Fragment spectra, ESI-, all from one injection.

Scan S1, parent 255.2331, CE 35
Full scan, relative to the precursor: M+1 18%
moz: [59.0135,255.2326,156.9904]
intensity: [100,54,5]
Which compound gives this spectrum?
C16H31O2-; most likely C16H32O2 as [M-H]-. No structure assigned. It comes off at 6.8 min.
Chance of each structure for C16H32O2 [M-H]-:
Palmitic acid, CCCCCCCCCCCCCCCC(=O)O (0.30)
Tetradecyl acetate, CCCCCCCCCCCCCCOC(C)=O (0.07)
something else (0.63)
Annotated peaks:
59.0135 = C2H3O2-
255.2326 = precursor

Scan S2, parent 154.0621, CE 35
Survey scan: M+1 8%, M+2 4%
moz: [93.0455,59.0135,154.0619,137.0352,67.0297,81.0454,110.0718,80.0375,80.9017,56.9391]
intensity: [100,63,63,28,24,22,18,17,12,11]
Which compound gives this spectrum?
Formula C6H9N3O2, ion [M-H]-. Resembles histidine (NC(Cc1cnc[nH]1)C(=O)O) but not peak for peak; possibly an isomer. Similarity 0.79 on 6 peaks. It comes off at 6.9 min.
Annotated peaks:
67.0297 = C3H3N2- (C3H5NO2 lost)
80.0375 = C4H4N2-•
81.0454 = C4H5N2- (C2H3NO2 lost)
93.0455 = C5H5N2- (CH3NO2 lost)
110.0718 = C5H8N3- (CO2 lost)
137.0352 = C6H5N2O2- (NH3 lost)
154.0619 = precursor

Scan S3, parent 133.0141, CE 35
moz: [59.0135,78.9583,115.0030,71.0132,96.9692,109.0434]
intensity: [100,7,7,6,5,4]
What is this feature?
The ion is C4H5O5-. It comes off at 6.9 min.
Annotated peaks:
59.0135 = C2H3O2- (C2H2O3 lost)
71.0132 = C3H3O2- (CH2O3 lost)
115.0030 = C4H3O4- (H2O lost)

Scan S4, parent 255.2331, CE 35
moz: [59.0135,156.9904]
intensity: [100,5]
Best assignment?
C16H31O2-; most likely C16H32O2 as [M-H]-. No structure assigned. It comes off at 6.9 min.
Chance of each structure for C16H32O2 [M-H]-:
Palmitic acid, CCCCCCCCCCCCCCCC(=O)O (0.30)
Tetradecyl acetate, CCCCCCCCCCCCCCOC(C)=O (0.07)
something else (0.63)
Annotated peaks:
59.0135 = C2H3O2-

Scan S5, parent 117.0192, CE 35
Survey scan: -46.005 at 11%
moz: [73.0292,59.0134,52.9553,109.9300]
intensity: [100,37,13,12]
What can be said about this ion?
The ion is C4H5O4-. It comes off at 6.9 min.
Annotated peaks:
59.0134 = C2H3O2- (C2H2O2 lost)
73.0292 = C3H5O2- (CO2 lost)

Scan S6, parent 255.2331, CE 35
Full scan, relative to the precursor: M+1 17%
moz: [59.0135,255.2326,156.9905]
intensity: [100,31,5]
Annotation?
C16H31O2-; most likely C16H32O2 as [M-H]-. No structure assigned. It comes off at 7.0 min.
Chance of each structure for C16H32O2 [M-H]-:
Palmitic acid, CCCCCCCCCCCCCCCC(=O)O (0.30)
Tetradecyl acetate, CCCCCCCCCCCCCCOC(C)=O (0.07)
something else (0.63)
Annotated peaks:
59.0135 = C2H3O2-
255.2326 = precursor

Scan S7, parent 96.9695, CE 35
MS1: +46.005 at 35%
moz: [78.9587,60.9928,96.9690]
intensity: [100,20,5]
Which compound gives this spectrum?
The ion is H2O4P-. May be an in-source fragment. It comes off at 7.8 min.
Annotated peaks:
78.9587 = O3P- (H2O lost)
96.9690 = precursor

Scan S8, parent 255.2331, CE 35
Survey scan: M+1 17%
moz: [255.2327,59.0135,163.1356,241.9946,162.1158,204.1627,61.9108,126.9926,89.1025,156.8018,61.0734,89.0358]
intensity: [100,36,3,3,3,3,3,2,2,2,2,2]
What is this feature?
C16H31O2-; most likely C16H32O2 as [M-H]-. No structure assigned. It comes off at 7.8 min.
Annotated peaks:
59.0135 = C2H3O2-
255.2327 = precursor

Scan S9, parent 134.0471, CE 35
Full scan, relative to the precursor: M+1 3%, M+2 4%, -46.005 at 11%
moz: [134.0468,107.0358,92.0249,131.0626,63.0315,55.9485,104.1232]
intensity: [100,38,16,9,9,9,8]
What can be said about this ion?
The ion is C5H4N5-. It comes off at 7.8 min.
Annotated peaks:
92.0249 = C4H2N3- (CH2N2 lost)
107.0358 = C4H3N4- (HCN lost)
134.0468 = precursor

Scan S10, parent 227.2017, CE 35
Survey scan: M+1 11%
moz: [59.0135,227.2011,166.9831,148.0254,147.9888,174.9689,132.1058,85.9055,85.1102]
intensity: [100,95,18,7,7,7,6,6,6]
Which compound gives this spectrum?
C14H27O2-; most likely C14H28O2 as [M-H]-. No structure assigned. Likely class: Fatty Acyls. It comes off at 7.8 min.
Chance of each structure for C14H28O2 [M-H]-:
Dodecyl acetate, CCCCCCCCCCCCOC(C)=O (0.11)
Myristic acid, CCCCCCCCCCCCCC(=O)O (0.10)
something else (0.79)
Annotated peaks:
59.0135 = C2H3O2-
227.2011 = precursor

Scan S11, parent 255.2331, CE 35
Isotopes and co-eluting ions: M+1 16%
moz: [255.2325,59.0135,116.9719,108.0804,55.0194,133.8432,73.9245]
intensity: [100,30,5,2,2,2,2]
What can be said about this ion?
The ion is C16H31O2-. It comes off at 7.9 min.
Chance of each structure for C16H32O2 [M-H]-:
tetradecan-2-yl acetate, CCCCCCCCCCCCC(C)OC(C)=O (0.06)
Tetradecyl acetate, CCCCCCCCCCCCCCOC(C)=O (0.04)
tetradecan-6-yl acetate, CCCCCCCCC(CCCCC)OC(C)=O (0.03)
something else (0.87)
Annotated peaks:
55.0194 = C3H3O-
59.0135 = C2H3O2-
255.2325 = precursor

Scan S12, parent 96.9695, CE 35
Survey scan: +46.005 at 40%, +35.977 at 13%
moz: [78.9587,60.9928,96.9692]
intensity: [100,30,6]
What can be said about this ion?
The ion is H2O4P-. May be an in-source fragment. It comes off at 7.9 min.
Annotated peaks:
78.9587 = O3P- (H2O lost)
96.9692 = precursor

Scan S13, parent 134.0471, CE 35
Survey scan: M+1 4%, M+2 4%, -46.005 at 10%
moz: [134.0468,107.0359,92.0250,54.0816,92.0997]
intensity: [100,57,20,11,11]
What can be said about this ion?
The ion is C5H4N5-. It comes off at 7.9 min.
Annotated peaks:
92.0250 = C4H2N3- (CH2N2 lost)
107.0359 = C4H3N4- (HCN lost)
134.0468 = precursor

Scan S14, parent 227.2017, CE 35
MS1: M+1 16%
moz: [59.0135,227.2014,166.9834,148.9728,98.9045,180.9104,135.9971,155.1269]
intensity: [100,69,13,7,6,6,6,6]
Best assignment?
C14H27O2-; most likely C14H28O2 as [M-H]-. No structure assigned. It comes off at 7.9 min.
Chance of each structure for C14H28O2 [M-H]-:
Dodecyl acetate, CCCCCCCCCCCCOC(C)=O (0.11)
Myristic acid, CCCCCCCCCCCCCC(=O)O (0.10)
something else (0.79)
Annotated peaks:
59.0135 = C2H3O2-
227.2014 = precursor

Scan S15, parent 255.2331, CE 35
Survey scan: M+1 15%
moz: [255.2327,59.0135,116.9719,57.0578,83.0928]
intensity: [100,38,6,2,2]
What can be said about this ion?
The ion is C16H31O2-. It comes off at 8.0 min.
Chance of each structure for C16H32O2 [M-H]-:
tetradecan-2-yl acetate, CCCCCCCCCCCCC(C)OC(C)=O (0.05)
Tetradecyl acetate, CCCCCCCCCCCCCCOC(C)=O (0.04)
tetradecan-6-yl acetate, CCCCCCCCC(CCCCC)OC(C)=O (0.04)
tetradecan-7-yl acetate, CCCCCCCC(CCCCCC)OC(C)=O (0.04)
something else (0.83)
Annotated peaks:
59.0135 = C2H3O2-
255.2327 = precursor

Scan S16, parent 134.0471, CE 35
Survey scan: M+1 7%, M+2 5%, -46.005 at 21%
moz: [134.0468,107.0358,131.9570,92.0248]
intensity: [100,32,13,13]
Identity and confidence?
The ion is C5H4N5-. It comes off at 8.0 min.
Annotated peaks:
92.0248 = C4H2N3- (CH2N2 lost)
107.0358 = C4H3N4- (HCN lost)
134.0468 = precursor

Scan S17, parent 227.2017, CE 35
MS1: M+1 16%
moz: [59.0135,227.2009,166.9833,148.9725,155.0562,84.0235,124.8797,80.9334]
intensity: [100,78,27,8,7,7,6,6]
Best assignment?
C14H27O2-; most likely C14H28O2 as [M-H]-. No structure assigned. It comes off at 8.0 min.
Chance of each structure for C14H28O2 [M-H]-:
Dodecyl acetate, CCCCCCCCCCCCOC(C)=O (0.11)
Myristic acid, CCCCCCCCCCCCCC(=O)O (0.10)
something else (0.79)
Annotated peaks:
59.0135 = C2H3O2-
227.2009 = precursor

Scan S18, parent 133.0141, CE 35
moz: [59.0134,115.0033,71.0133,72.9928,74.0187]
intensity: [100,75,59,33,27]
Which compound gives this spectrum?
The ion is C4H5O5-. It comes off at 8.0 min.
Annotated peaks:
59.0134 = C2H3O2- (C2H2O3 lost)
71.0133 = C3H3O2- (CH2O3 lost)
72.9928 = C2HO3- (C2H4O2 lost)
115.0033 = C4H3O4- (H2O lost)

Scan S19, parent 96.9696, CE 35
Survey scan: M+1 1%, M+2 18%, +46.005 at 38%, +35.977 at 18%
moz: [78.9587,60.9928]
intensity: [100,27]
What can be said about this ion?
The ion is H2O4P-. May be an in-source fragment. It comes off at 8.0 min.
Annotated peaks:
78.9587 = O3P- (H2O lost)

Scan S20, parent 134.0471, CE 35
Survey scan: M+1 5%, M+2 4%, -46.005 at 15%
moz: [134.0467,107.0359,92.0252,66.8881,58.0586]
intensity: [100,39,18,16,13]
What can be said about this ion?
The ion is C5H4N5-. It comes off at 8.1 min.
Annotated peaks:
92.0252 = C4H2N3- (CH2N2 lost)
107.0359 = C4H3N4- (HCN lost)
134.0467 = precursor

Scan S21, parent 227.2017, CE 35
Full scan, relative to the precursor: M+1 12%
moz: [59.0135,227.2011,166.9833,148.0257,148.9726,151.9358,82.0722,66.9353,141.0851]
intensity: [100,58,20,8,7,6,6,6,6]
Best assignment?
C14H27O2-; most likely C14H28O2 as [M-H]-. No structure assigned. Likely class: Fatty Acyls. It comes off at 8.1 min.
Chance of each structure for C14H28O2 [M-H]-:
Dodecyl acetate, CCCCCCCCCCCCOC(C)=O (0.11)
Myristic acid, CCCCCCCCCCCCCC(=O)O (0.10)
something else (0.79)
Annotated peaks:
59.0135 = C2H3O2-
227.2011 = precursor

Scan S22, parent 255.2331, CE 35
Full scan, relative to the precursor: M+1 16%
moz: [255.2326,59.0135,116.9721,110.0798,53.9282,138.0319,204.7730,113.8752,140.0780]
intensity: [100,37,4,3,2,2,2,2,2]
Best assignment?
The ion is C16H31O2-. It comes off at 8.1 min.
Chance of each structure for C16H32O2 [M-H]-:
Tetradecyl acetate, CCCCCCCCCCCCCCOC(C)=O (0.08)
tetradecan-2-yl acetate, CCCCCCCCCCCCC(C)OC(C)=O (0.03)
something else (0.89)
Annotated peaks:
59.0135 = C2H3O2-
255.2326 = precursor

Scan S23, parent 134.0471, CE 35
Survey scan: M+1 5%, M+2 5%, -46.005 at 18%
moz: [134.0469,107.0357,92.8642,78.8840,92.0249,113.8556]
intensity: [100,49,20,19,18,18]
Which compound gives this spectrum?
The ion is C5H4N5-. It comes off at 8.1 min.
Annotated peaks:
92.0249 = C4H2N3- (CH2N2 lost)
107.0357 = C4H3N4- (HCN lost)
134.0469 = precursor

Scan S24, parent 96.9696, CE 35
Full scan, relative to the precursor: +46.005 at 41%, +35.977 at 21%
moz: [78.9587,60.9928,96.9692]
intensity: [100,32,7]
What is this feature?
The ion is H2O4P-. May be an in-source fragment. It comes off at 8.2 min.
Annotated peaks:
78.9587 = O3P- (H2O lost)
96.9692 = precursor

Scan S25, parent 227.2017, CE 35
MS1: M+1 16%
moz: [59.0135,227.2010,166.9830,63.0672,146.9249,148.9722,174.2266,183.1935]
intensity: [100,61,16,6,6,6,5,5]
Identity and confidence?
C14H27O2-; most likely C14H28O2 as [M-H]-. No structure assigned. It comes off at 8.3 min.
Chance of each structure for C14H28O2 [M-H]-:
Dodecyl acetate, CCCCCCCCCCCCOC(C)=O (0.11)
Myristic acid, CCCCCCCCCCCCCC(=O)O (0.10)
something else (0.79)
Annotated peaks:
59.0135 = C2H3O2-
227.2010 = precursor

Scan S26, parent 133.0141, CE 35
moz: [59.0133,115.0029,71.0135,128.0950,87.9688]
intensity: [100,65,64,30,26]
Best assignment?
The ion is C4H5O5-. It comes off at 8.3 min.
Annotated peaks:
59.0133 = C2H3O2- (C2H2O3 lost)
71.0135 = C3H3O2- (CH2O3 lost)
115.0029 = C4H3O4- (H2O lost)

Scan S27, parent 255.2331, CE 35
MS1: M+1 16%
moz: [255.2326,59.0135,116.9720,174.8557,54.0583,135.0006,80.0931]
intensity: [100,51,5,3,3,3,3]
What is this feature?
The ion is C16H31O2-. It comes off at 8.3 min.
Chance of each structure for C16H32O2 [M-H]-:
tetradecan-2-yl acetate, CCCCCCCCCCCCC(C)OC(C)=O (0.07)
Tetradecyl acetate, CCCCCCCCCCCCCCOC(C)=O (0.04)
tetradecan-6-yl acetate, CCCCCCCCC(CCCCC)OC(C)=O (0.03)
tetradecan-7-yl acetate, CCCCCCCC(CCCCCC)OC(C)=O (0.03)
something else (0.83)
Annotated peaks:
59.0135 = C2H3O2-
255.2326 = precursor

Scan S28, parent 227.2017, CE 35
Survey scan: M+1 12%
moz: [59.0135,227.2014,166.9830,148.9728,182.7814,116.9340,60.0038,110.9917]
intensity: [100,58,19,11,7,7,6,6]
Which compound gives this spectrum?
C14H27O2-; most likely C14H28O2 as [M-H]-. No structure assigned. It comes off at 8.4 min.
Chance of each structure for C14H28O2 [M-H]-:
Dodecyl acetate, CCCCCCCCCCCCOC(C)=O (0.11)
Myristic acid, CCCCCCCCCCCCCC(=O)O (0.10)
something else (0.79)
Annotated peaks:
59.0135 = C2H3O2-
227.2014 = precursor

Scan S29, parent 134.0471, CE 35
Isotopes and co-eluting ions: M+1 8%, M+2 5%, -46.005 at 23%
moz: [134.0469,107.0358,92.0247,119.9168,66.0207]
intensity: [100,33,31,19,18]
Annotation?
The ion is C5H4N5-. It comes off at 8.4 min.
Annotated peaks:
92.0247 = C4H2N3- (CH2N2 lost)
107.0358 = C4H3N4- (HCN lost)
134.0469 = precursor

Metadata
Source: Vibrio cholerae
Mass spectrometer: Thermo Fusion Orbitrap
Strain: N16961 background
Material: bacterial cells
Method: hilic neg
Run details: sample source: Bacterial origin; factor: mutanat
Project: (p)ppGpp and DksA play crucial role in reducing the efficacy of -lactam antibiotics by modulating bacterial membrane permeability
